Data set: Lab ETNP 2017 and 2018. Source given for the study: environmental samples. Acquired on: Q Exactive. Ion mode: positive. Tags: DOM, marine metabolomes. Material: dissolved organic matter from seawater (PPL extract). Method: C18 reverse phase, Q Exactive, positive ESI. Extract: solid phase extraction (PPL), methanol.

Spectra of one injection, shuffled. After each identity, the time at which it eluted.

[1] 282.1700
* 282.1712 ... 1000 <C15H24NO4+ precursor>
* 265.1432 ... 919 <C15H21O4+ (NH3 lost)>
* 183.1017 ... 734 <C10H15O3+ (C5H9NO lost)>
* 100.0757 ... 637 <C5H10NO+>
* 123.0804 ... 317 <C8H11O+>
* 121.0649 ... 282 <C8H9O+>
* 147.1169 ... 241 <C11H15+>
* 219.1382 ... 232 <C14H19O2+ (CH5NO2 lost)>
* 127.0754 ... 173 <C7H11O2+>
* 264.1225 ... 149
* 95.0856 ... 133 <C7H11+>
* 247.1326 ... 132 <C15H19O3+ (H2O + NH3 lost)>
* 93.0699 ... 105 <C7H9+>
* 165.0908 ... 104 <C10H13O2+>
Ion formula C15H24NO4+; adduct and structure open. Estimated probability 1.00. RT 4.5 min.

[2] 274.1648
* 211.1329 ... 1000 <C12H19O3+ (CH5NO2 lost)>
* 153.0910 ... 184 <C9H13O2+>
* 169.1224 ... 125 <C10H17O2+>
* 233.1288 ... 81
* 111.0804 ... 57 <C7H11O+>
* 83.0856 ... 57 <C6H11+>
* 193.1224 ... 44 <C12H17O2+ (CH7NO3 lost)>
* 239.1284 ... 39
* 188.1070 ... 32
* 151.1117 ... 26
* 107.0854 ... 23
Ion formula C13H24NO5+; adduct and structure open. Estimated probability 1.00. RT 4.6 min.

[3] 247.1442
* 247.1447 ... 1000 <C14H19N2O2+ precursor>
* 230.1178 ... 858 <C14H16NO2+ (NH3 lost)>
* 188.1071 ... 245 <C12H14NO+ (C2H5NO lost)>
* 187.1119 ... 240 <C13H15O+ (CH4N2O lost)>
* 98.0965 ... 215 <C6H12N+>
* 202.1226 ... 178 <C13H16NO+ (CH3NO lost)>
* 204.1386 ... 156 <C13H18NO+ (HNCO lost)>
* 150.0549 ... 94 <C8H8NO2+ (C6H11N lost)>
* 229.0985 ... 71
* 159.1169 ... 71 <C12H15+ (C2H4N2O2 lost)>
* 173.0958 ... 61 <C12H13O+ (C2H6N2O lost)>
* 184.1122 ... 59 <C13H14N+ (CH5NO2 lost)>
* 159.0809 ... 55 <C11H11O+ (C3H8N2O lost)>
* 190.1231 ... 44 <C12H16NO+ (C2H3NO lost)>
Ion formula C14H19N2O2+; adduct and structure open. Estimated probability 0.99. RT 4.4 min.

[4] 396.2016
* 361.1654 ... 1000 <C20H25O6+ (H2O + NH3 lost)>
* 379.1788 ... 839
* 343.1539 ... 794 <C20H23O5+ (2 H2O + NH3 lost)>
* 315.1590 ... 594 <C19H23O4+ (CH7NO3 lost)>
* 379.1331 ... 563
* 361.1271 ... 542
* 396.1987 ... 484 <C20H30NO7+ precursor>
* 378.1496 ... 337
* 297.1486 ... 325 <C19H21O3+ (CH9NO4 lost)>
* 315.1229 ... 314 <C18H19O5+ (C2H11NO2 lost)>
* 333.1700 ... 283 <C19H25O5+ (CH5NO2 lost)>
* 325.1436 ... 257 <C20H21O4+ (H9NO3 lost)>
* 333.1335 ... 246 <C18H21O6+ (C2H9NO lost)>
* 287.1281 ... 240 <C17H19O4+>
C20H30NO7+; most likely C20H26O7 as [M+NH4]+. No structure assigned. Estimated probability 0.95. RT 5.0 min.

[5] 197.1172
* 179.1066 ... 1000 <C11H15O2+ (H2O lost)>
* 197.1175 ... 718 <C11H17O3+ precursor>
* 135.1168 ... 486 <C10H15+ (CH2O3 lost)>
* 133.1012 ... 394 <C10H13+ (CH2O2 + H2O lost)>
* 107.0855 ... 344 <C8H11+ (C3H6O3 lost)>
* 161.0961 ... 321 <C11H13O+ (2 H2O lost)>
* 93.0699 ... 107 <C7H9+>
* 105.0699 ... 76 <C8H9+ (C3H8O3 lost)>
* 109.1012 ... 71 <C8H13+ (C3H4O3 lost)>
* 151.1117 ... 61 <C10H15O+ (CH2O2 lost)>
* 137.0960 ... 51 <C9H13O+ (C2H4O2 lost)>
* 121.0649 ... 49 <C8H9O+ (C3H8O2 lost)>
* 91.0541 ... 47 <C7H7+>
* 119.0853 ... 45 <C9H11+ (C2H6O3 lost)>
[M+H]+, C11H16O3, CC1(C)CC(O)CC2(C)OC(=O)C=C12, Loliolide [level 2]. Belongs to Benzofurans. RT 4.6 min.

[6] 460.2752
* 89.0598 ... 1000 <C4H9O2+>
* 133.0859 ... 721 <C6H13O3+>
* 177.1122 ... 190 <C8H17O4+>
* 415.2529 ... 162 <C18H39O10+ (CH3NO lost)>
* 205.1071 ... 94 <C9H17O5+>
* 87.0441 ... 68 <C4H7O2+>
* 443.2480 ... 55 <C19H39O11+ (NH3 lost)>
* 460.2752 ... 38 <C19H42NO11+ precursor>
* 221.1383 ... 37
* 107.0704 ... 31
* 117.0547 ... 30
* 327.2008 ... 26
* 131.0704 ... 25
* 283.1754 ... 24
C19H42NO11+; most likely C19H38O11 as [M+NH4]+. No structure assigned. Likely class: Carboxylic acids and derivatives. Estimated probability 0.94. RT 4.5 min.
Structure candidates for C19H38O11 [M+NH4]+, most likely first: O=COCCOCCOCCOCCOCCOCCOCCOCCOCCO (in silico) 0.18 | O=C(O)CCOCCOCCOCCOCCOCCOCCOCCOCCO 0.12 | not listed 0.70

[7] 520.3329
* 89.0598 ... 1000 <C4H9O2+ (piece *CCOCCO)>
* 133.0860 ... 750 <C6H13O3+ (piece *CCOCCOCCO)>
* 177.1124 ... 201 <C8H17O4+ (piece *CCOCCOCCOCCO)>
* 503.3065 ... 133 <C22H47O12+ (NH3 lost)>
* 87.0443 ... 95 <C4H7O2+>
* 221.1391 ... 37 <C10H21O5+ (piece *CCOCCOCCOCCOCCO)>
* 131.0703 ... 36 <C6H11O3+>
* 107.0704 ... 23
[M+NH4]+ of undecaethylene glycol (C22H46O12); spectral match. OCCOCCOCCOCCOCCOCCOCCOCCOCCOCCOCCO A positional isomer or stereoisomer could give the same spectrum. Belongs to Organic oxygen compounds / Organooxygen compounds. RT 4.3 min.

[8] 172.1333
* 109.1013 ... 1000 <C8H13+ (CH5NO2 lost)>
* 155.1066 ... 102 <C9H15O2+ (NH3 lost)>
* 119.0856 ... 74 <C9H11+ (2 H2O + NH3 lost)>
* 95.0856 ... 72 <C7H11+ (C2H7NO2 lost)>
* 137.0962 ... 60 <C9H13O+ (H2O + NH3 lost)>
* 81.0700 ... 49 <C6H9+ (C3H9NO2 lost)>
* 83.0857 ... 49 <C6H11+ (C3H7NO2 lost)>
* 148.9770 ... 39
* 111.0805 ... 38
* 91.0543 ... 33
* 172.1332 ... 32 <C9H18NO2+ precursor>
* 93.0700 ... 21
C9H18NO2+; most likely C9H14O2 as [M+NH4]+. No structure assigned. Estimated probability 0.83. RT 4.2 min.

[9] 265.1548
* 248.1282 ... 1000 <C14H18NO3+ (NH3 lost)>
* 147.1168 ... 589 <C11H15+>
* 149.1325 ... 358 <C11H17+>
* 265.1548 ... 330 <C14H21N2O3+ precursor>
* 192.1382 ... 277 <C12H18NO+ (C2H3NO2 lost)>
* 220.1333 ... 167 <C13H18NO2+ (CH3NO lost)>
* 121.1012 ... 116 <C9H13+>
* 203.1065 ... 115 <C13H15O2+ (CH6N2O lost)>
* 204.1383 ... 75 <C13H18NO+ (CH3NO2 lost)>
* 178.1228 ... 67 <C11H16NO+ (C3H5NO2 lost)>
* 247.1434 ... 62 <C14H19N2O2+ (H2O lost)>
* 175.1117 ... 51 <C12H15O+ (C2H6N2O2 lost)>
* 192.1021 ... 50 <C11H14NO2+ (C3H7NO lost)>
* 135.1168 ... 48 <C10H15+>
Ion formula C14H21N2O3+; adduct and structure open. Estimated probability 0.99. RT 4.3 min.

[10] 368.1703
* 351.1446 ... 1000 <C18H23O7+ (NH3 lost)>
* 333.1338 ... 875 <C18H21O6+ (H2O + NH3 lost)>
* 305.1396 ... 472
* 287.1276 ... 412 <C17H19O4+ (CH7NO3 lost)>
* 315.1226 ... 409 <C18H19O5+ (2 H2O + NH3 lost)>
* 368.1707 ... 366 <C18H26NO7+ precursor>
* 333.1697 ... 292
* 315.1590 ... 283
* 350.1616 ... 282
* 287.1634 ... 224
* 259.1330 ... 222 <C16H19O3+>
* 269.1187 ... 219
* 351.1812 ... 204
* 241.1223 ... 188 <C16H17O2+>
C18H26NO7+; most likely C18H22O7 as [M+NH4]+. No structure assigned. Estimated probability 0.96. RT 4.6 min.

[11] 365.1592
* 347.1502 ... 1000 <C19H23O6+ (H2O lost)>
* 301.1443 ... 530 <C18H21O4+ (CH2O2 + H2O lost)>
* 329.1391 ... 522 <C19H21O5+ (2 H2O lost)>
* 241.1229 ... 444 <C16H17O2+>
* 283.1331 ... 401 <C18H19O3+ (CH6O4 lost)>
* 255.1376 ... 383 <C17H19O2+>
* 319.1564 ... 381
* 213.1278 ... 317 <C15H17O+>
* 324.1435 ... 282
* 273.1486 ... 278 <C17H21O3+ (C2H4O4 lost)>
* 199.1117 ... 270 <C14H15O+>
* 348.1463 ... 257
* 161.0961 ... 242 <C11H13O+>
* 173.0965 ... 231 <C12H13O+>
C19H25O7+; most likely C19H24O7 as [M+H]+. No structure assigned. Estimated probability 0.91. RT 4.8 min.

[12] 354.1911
* 337.1655 ... 1000 <C18H25O6+ (NH3 lost)>
* 319.1543 ... 924 <C18H23O5+ (H2O + NH3 lost)>
* 301.1440 ... 695 <C18H21O4+ (2 H2O + NH3 lost)>
* 337.1284 ... 618
* 319.1175 ... 607
* 354.1882 ... 431 <C18H28NO6+ precursor>
* 273.1489 ... 411 <C17H21O3+ (CH7NO3 lost)>
* 336.1472 ... 311
* 291.1234 ... 299 <C16H19O5+ (C2H9NO lost)>
* 291.1594 ... 281 <C17H23O4+ (CH5NO2 lost)>
* 336.1824 ... 211
* 273.1118 ... 208 <C16H17O4+ (C2H11NO2 lost)>
* 259.1332 ... 205 <C16H19O3+ (C2H9NO3 lost)>
* 277.1445 ... 203 <C16H21O4+ (C2H7NO2 lost)>
Ion formula C18H28NO6+; adduct and structure open. Estimated probability 1.00. RT 4.8 min.

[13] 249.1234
* 204.1019 ... 1000 <C12H14NO2+ (CH3NO lost)>
* 190.0862 ... 697 <C11H12NO2+ (C2H5NO lost)>
* 232.0968 ... 177 <C13H14NO3+ (NH3 lost)>
* 249.1235 ... 134 <C13H17N2O3+ precursor>
* 162.0913 ... 25
* 176.1070 ... 22
C13H17N2O3+; most likely C13H16N2O3 as [M+H]+. No structure assigned. Estimated probability 0.93. RT 5.0 min.
Structure candidates for C13H16N2O3 [M+H]+, most likely first: 2-(5-methoxy-1,3-dimethyl-2-oxoindol-3-yl)acetamide, COc1ccc2c(c1)C(C)(CC(N)=O)C(=O)N2C 0.30 | not listed 0.70

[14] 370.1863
* 335.1495 ... 1000 <C18H23O6+ (H2O + NH3 lost)>
* 317.1391 ... 712 <C18H21O5+ (2 H2O + NH3 lost)>
* 353.1614 ... 664
* 289.1437 ... 520 <C17H21O4+ (CH7NO3 lost)>
* 335.1126 ... 358
* 271.1333 ... 265 <C17H19O3+ (CH9NO4 lost)>
* 353.1224 ... 258
* 243.1381 ... 234 <C16H19O2+>
* 229.1221 ... 221 <C15H17O2+>
* 307.1549 ... 219 <C17H23O5+ (CH5NO2 lost)>
* 299.1287 ... 217 <C18H19O4+ (H9NO3 lost)>
* 307.1181 ... 173 <C16H19O6+ (C2H9NO lost)>
* 317.1763 ... 166
* 247.1332 ... 138 <C15H19O3+>
C18H28NO7+; most likely C18H24O7 as [M+NH4]+. No structure assigned. Estimated probability 0.95. RT 4.4 min.

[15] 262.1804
* 262.1805 ... 1000 <C16H24NO2+ precursor>
* 244.1706 ... 29 <C16H22NO+ (H2O lost)>
* 146.0965 ... 28 <C10H12N+>
* 244.1340 ... 22
* 216.1231 ... 20
* 110.0967 ... 17 <C7H12N+>
* 206.1177 ... 17 <C12H16NO2+ (C4H8 lost)>
* 216.1736 ... 14
* 87.0442 ... 9 <C4H7O2+>
* 202.1227 ... 9 <C13H16NO+ (C3H8O lost)>
* 216.1017 ... 8
* 124.0758 ... 8 <C7H10NO+>
* 230.1176 ... 7
* 122.0965 ... 7 <C8H12N+>
Ion formula C16H24NO2+; adduct and structure open. Estimated probability 0.98. RT 4.2 min.
Structure candidates for C16H23NO2 [M+H]+, most likely first: Inundatine, CC1CC2CC(=O)C34CC(O)CN5CC3CC2C54C1 0.21 | CC1CC(=O)C23CCCN4CCCC42C(=O)CC3C1 0.05 | not listed 0.74

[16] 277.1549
* 277.1553 ... 1000 <C15H21N2O3+ precursor>
* 232.1335 ... 577 <C14H18NO2+ (CH3NO lost)>
* 204.1384 ... 178 <C13H18NO+ (C2H3NO2 lost)>
* 190.1225 ... 165 <C12H16NO+ (C3H5NO2 lost)>
* 245.1294 ... 115 <C14H17N2O2+ (CH4O lost)>
* 259.1457 ... 96
* 147.1163 ... 56 <C11H15+>
* 236.1289 ... 54 <C13H18NO3+ (C2H3N lost)>
* 189.1277 ... 54 <C13H17O+ (C2H4N2O2 lost)>
* 176.1435 ... 54 <C12H18N+>
* 259.1069 ... 49
* 124.0757 ... 47 <C7H10NO+>
* 161.1323 ... 45 <C12H17+>
* 260.1294 ... 44
C15H21N2O3+; most likely C15H20N2O3 as [M+H]+. No structure assigned. Estimated probability 0.86. RT 4.4 min.

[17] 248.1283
* 248.1288 ... 1000 <C14H18NO3+ precursor>
* 147.1170 ... 531 <C11H15+>
* 149.1326 ... 230 <C11H17+ (C3HNO3 lost)>
* 230.1169 ... 229 <C14H16NO2+ (H2O lost)>
* 202.1226 ... 186 <C13H16NO+ (CH2O2 lost)>
* 121.1012 ... 138 <C9H13+>
* 230.1536 ... 125
* 192.1379 ... 110 <C12H18NO+ (C2O2 lost)>
* 176.1072 ... 94 <C11H14NO+ (C3H4O2 lost)>
* 177.0662 ... 83
* 231.0762 ... 63
* 202.1591 ... 62
* 220.1332 ... 59 <C13H18NO2+ (CO lost)>
* 231.1138 ... 55
Ion formula C14H18NO3+; adduct and structure open. Estimated probability 1.00. RT 4.3 min.

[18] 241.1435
* 95.0856 ... 1000 <C7H11+>
* 113.0961 ... 969 <C7H13O+>
* 205.1225 ... 376 <C13H17O2+ (2 H2O lost)>
* 241.1427 ... 286 <C13H21O4+ precursor>
* 223.1318 ... 230
* 177.1275 ... 197 <C12H17O+ (CH2O2 + H2O lost)>
* 159.1168 ... 184 <C12H15+ (CH6O4 lost)>
* 223.0860 ... 184
* 163.1121 ... 173 <C11H15O+ (C2H6O3 lost)>
* 135.1168 ... 170 <C10H15+>
* 123.0805 ... 157 <C8H11O+>
* 121.1011 ... 152 <C9H13+>
* 107.0856 ... 134 <C8H11+>
* 119.0857 ... 111 <C9H11+>
C13H21O4+; most likely C13H20O4 as [M+H]+. No structure assigned. Estimated probability 0.85. RT 4.3 min.

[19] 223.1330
* 223.1319 ... 1000 <C13H19O3+ precursor>
* 109.0648 ... 669 <C7H9O+>
* 205.1213 ... 412
* 163.1118 ... 363 <C11H15O+ (C2H4O2 lost)>
* 135.1169 ... 339 <C10H15+ (C3H4O3 lost)>
* 97.0648 ... 274 <C6H9O+>
* 177.1270 ... 271 <C12H17O+ (CH2O2 lost)>
* 159.1169 ... 227 <C12H15+ (CH2O2 + H2O lost)>
* 187.1117 ... 168 <C13H15O+ (2 H2O lost)>
* 145.1012 ... 162 <C11H13+ (C2H6O3 lost)>
* 121.1012 ... 117 <C9H13+>
* 81.0701 ... 105 <C6H9+>
* 95.0492 ... 104 <C6H7O+>
* 119.0855 ... 79 <C9H11+>
Ion formula C13H19O3+; adduct and structure open. Estimated probability 1.00. RT 4.4 min.

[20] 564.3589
* 89.0598 ... 1000 <C4H9O2+ (piece *CCOCCO)>
* 133.0859 ... 672 <C6H13O3+ (piece *CCOCCOCCO)>
* 177.1123 ... 196 <C8H17O4+ (piece *CCOCCOCCOCCO)>
* 87.0442 ... 116 <C4H7O2+>
* 547.3328 ... 71 <C24H51O13+ (NH3 lost)>
* 107.0704 ... 36
* 131.0702 ... 35 <C6H11O3+>
* 221.1384 ... 22 <C10H21O5+ (piece *CCOCCOCCOCCOCCO)>
* 175.0967 ... 22 <C8H15O4+>
Putatively dodecaethylene glycol (C24H50O13, [M+NH4]+): OCCOCCOCCOCCOCCOCCOCCOCCOCCOCCOCCOCCO Regioisomers cannot be ruled out by MS2. RT 4.5 min.

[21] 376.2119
* 376.2105 ... 1000 <C21H30NO5+ precursor>
* 206.1176 ... 144 <C12H16NO2+>
* 358.2019 ... 97 <C21H28NO4+ (H2O lost)>
* 332.2219 ... 50 <C20H30NO3+ (CO2 lost)>
* 107.0855 ... 35 <C8H11+>
* 153.0910 ... 22 <C9H13O2+>
* 93.0699 ... 16 <C7H9+>
* 340.1913 ... 16 <C21H26NO3+ (2 H2O lost)>
* 316.1915 ... 16 <C19H26NO3+ (C2H4O2 lost)>
* 298.1805 ... 14 <C19H24NO2+ (C2H6O3 lost)>
* 125.0961 ... 14 <C8H13O+>
* 109.0646 ... 9 <C7H9O+>
* 358.1668 ... 9
* 335.1491 ... 9
Ion formula C21H30NO5+; adduct and structure open. Estimated probability 1.00. RT 5.0 min.

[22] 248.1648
* 248.1639 ... 1000 <C15H22NO2+ precursor>
* 162.0915 ... 61 <C10H12NO+ (C5H10O lost)>
* 212.1760 ... 32
* 230.1534 ... 24 <C15H20NO+ (H2O lost)>
* 230.1156 ... 22
* 188.1066 ... 15 <C12H14NO+ (C3H8O lost)>
* 202.1227 ... 15 <C13H16NO+ (C2H6O lost)>
* 202.1588 ... 14 <C14H20N+ (CH2O2 lost)>
* 180.1009 ... 12
* 216.1019 ... 10
* 230.0807 ... 10
* 126.0912 ... 9 <C7H12NO+>
* 178.0852 ... 9
* 192.1014 ... 8 <C11H14NO2+ (C4H8 lost)>
Ion formula C15H22NO2+; adduct and structure open. Estimated probability 0.97. RT 4.4 min.

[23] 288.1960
* 288.1959 ... 1000 <C18H26NO2+ precursor>
* 150.1278 ... 222 <C10H16N+>
* 96.0808 ... 62 <C6H10N+>
* 212.1434 ... 22 <C15H18N+ (C3H8O2 lost)>
* 161.0961 ... 20 <C11H13O+>
* 270.1494 ... 16
* 158.0964 ... 11 <C11H12N+>
* 270.1859 ... 9 <C18H24NO+ (H2O lost)>
* 253.1072 ... 7
* 244.1699 ... 7
* 225.1110 ... 6
* 120.0808 ... 6
* 228.1741 ... 6
* 133.1016 ... 6
Ion formula C18H26NO2+; adduct and structure open. Estimated probability 0.98. RT 4.4 min.

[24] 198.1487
* 170.1539 ... 1000 <C10H20NO+ (CO lost)>
* 91.0542 ... 532 <C7H7+>
* 198.1488 ... 503 <C11H20NO2+ precursor>
* 180.1382 ... 103 <C11H18NO+ (H2O lost)>
* 88.1122 ... 88 <C5H14N+>
* 152.1070 ... 59 <C9H14NO+ (C2H6O lost)>
* 181.1011 ... 51
* 152.1431 ... 50 <C10H18N+ (CH2O2 lost)>
* 85.0649 ... 43 <C5H9O+>
* 110.0601 ... 38
* 138.0910 ... 28
* 115.9641 ... 26
* 124.0756 ... 25
* 116.0017 ... 22
Ion formula C11H20NO2+; adduct and structure open. Estimated probability 1.00. RT 4.8 min.

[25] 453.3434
* 453.3434 ... 1000 <C24H45N4O4+ precursor>
* 435.3327 ... 302 <C24H43N4O3+ (H2O lost)>
* 209.1648 ... 282 <C12H21N2O+>
* 100.1121 ... 240 <C6H14N+>
* 210.1490 ... 219 <C12H20NO2+>
* 226.1915 ... 100 <C12H24N3O+>
* 182.1539 ... 88 <C11H20NO+>
* 336.2275 ... 79 <C18H30N3O3+>
* 326.2802 ... 44 <C18H36N3O2+>
* 139.0863 ... 38 <C7H11N2O+>
* 227.1759 ... 25 <C12H23N2O2+>
* 128.0704 ... 24 <C6H10NO2+>
* 83.0856 ... 23 <C6H11+>
* 228.1590 ... 20 <C12H22NO3+>
Ion formula C24H45N4O4+; adduct and structure open. Likely class: Lactams. Estimated probability 1.00. RT 4.9 min.

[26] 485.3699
* 485.3700 ... 1000 <C25H49N4O5+ precursor>
* 100.1121 ... 414 <C6H14N+>
* 210.1489 ... 276 <C12H20NO2+>
* 209.1648 ... 169 <C12H21N2O+>
* 227.1753 ... 57 <C12H23N2O2+>
* 182.1538 ... 56 <C11H20NO+>
* 259.2024 ... 56 <C13H27N2O3+>
* 453.3413 ... 43
* 242.1748 ... 41 <C13H24NO3+>
* 128.0708 ... 39 <C6H10NO2+>
* 467.3617 ... 31
* 83.0856 ... 30 <C6H11+>
* 111.0441 ... 26 <C6H7O2+>
* 337.2138 ... 24
C25H49N4O5+; most likely C25H48N4O5 as [M+H]+. No structure assigned. Likely class: Carboxylic acids and derivatives. Estimated probability 0.98. RT 4.7 min.

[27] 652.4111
* 89.0597 ... 1000 <C4H9O2+>
* 133.0859 ... 677 <C6H13O3+>
* 87.0440 ... 173 <C4H7O2+>
* 177.1120 ... 168 <C8H17O4+>
* 131.0703 ... 54 <C6H11O3+>
* 635.3866 ... 45 <C28H59O15+ (NH3 lost)>
* 175.0971 ... 33 <C8H15O4+>
* 283.1719 ... 25
* 221.1381 ... 24 <C10H21O5+>
* 117.0906 ... 24 <C6H13O2+>
* 107.0699 ... 22
Tentative: HO-PEG14-OH (C28H58O15, [M+NH4]+), OCCOCCOCCOCCOCCOCCOCCOCCOCCOCCOCCOCCOCCOCCO, or a close isomer. RT 4.8 min.

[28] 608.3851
* 89.0598 ... 1000 <C4H9O2+>
* 133.0859 ... 667 <C6H13O3+>
* 177.1124 ... 187 <C8H17O4+>
* 87.0441 ... 126 <C4H7O2+>
* 591.3589 ... 60
* 131.0704 ... 35
* 175.0969 ... 31
* 221.1385 ... 30 <C10H21O5+>
* 107.0704 ... 24
* 117.0908 ... 23 <C6H13O2+>
Formula C26H54O14, ion [M+NH4]+. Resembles HO-PEG13-OH (OCCOCCOCCOCCOCCOCCOCCOCCOCCOCCOCCOCCOCCO) but not peak for peak; possibly an isomer. RT 4.6 min.

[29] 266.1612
* 203.1291 ... 1000 <C11H15N4+ (CH5NO2 lost)>
* 266.1601 ... 955 <C12H20N5O2+ precursor>
* 231.1241 ... 718 <C12H15N4O+ (H2O + NH3 lost)>
* 206.1295 ... 317 <C11H16N3O+ (CH4N2O lost)>
* 248.1496 ... 274
* 249.1344 ... 181 <C12H17N4O2+ (NH3 lost)>
* 248.1269 ... 120 <C12H16N4O2+•>
* 178.1344 ... 90 <C10H16N3+ (C2H4N2O2 lost)>
* 202.1223 ... 44
* 232.1067 ... 34
* 204.1119 ... 34
* 220.1333 ... 33
* 142.0857 ... 32
* 224.1392 ... 25
C12H20N5O2+; most likely C12H19N5O2 as [M+H]+. No structure assigned. Estimated probability 0.75. RT 4.6 min.

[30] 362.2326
* 362.2333 ... 1000 <C21H32NO4+ precursor>
* 82.0653 ... 100 <C5H8N+>
* 344.1489 ... 43
* 344.2248 ... 40
* 321.1351 ... 36
* 154.0860 ... 32 <C8H12NO2+>
* 344.1873 ... 22
* 316.1579 ... 21
* 93.0698 ... 20 <C7H9+>
* 119.0856 ... 20 <C9H11+>
* 321.1745 ... 16
* 220.1327 ... 15 <C13H18NO2+>
* 133.1010 ... 14 <C10H13+>
* 185.1326 ... 14 <C14H17+>
Ion formula C21H32NO4+; adduct and structure open. Estimated probability 0.91. RT 4.9 min.
Structure candidates for C21H31NO4 [M+H]+, most likely first: CN1C(=O)C=CC2(C)C3CCC4(C)C(O)C(CC(=O)O)CC4C3CCC12 0.13 | CN1C(=O)C=CC2(C)C3CCC4(C)C(O)CCC4C3CC(CC(=O)O)C12 0.08 | CN1C(=O)C=CC2(C)C3CCC4(C)C(CCC4(O)CC(=O)O)C3CCC12 0.07 | not listed 0.72

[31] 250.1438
* 250.1437 ... 1000 <C14H20NO3+ precursor>
* 138.0549 ... 677 <C7H8NO2+>
* 206.1176 ... 296 <C12H16NO2+ (C2H4O lost)>
* 232.1329 ... 59 <C14H18NO2+ (H2O lost)>
* 204.1382 ... 53 <C13H18NO+ (CH2O2 lost)>
* 188.1069 ... 44 <C12H14NO+ (C2H6O2 lost)>
* 110.0601 ... 43 <C6H8NO+>
* 232.1686 ... 26
* 122.0599 ... 19
* 232.0953 ... 18
* 190.1218 ... 18
Ion formula C14H20NO3+; adduct and structure open. Estimated probability 0.99. RT 4.8 min.
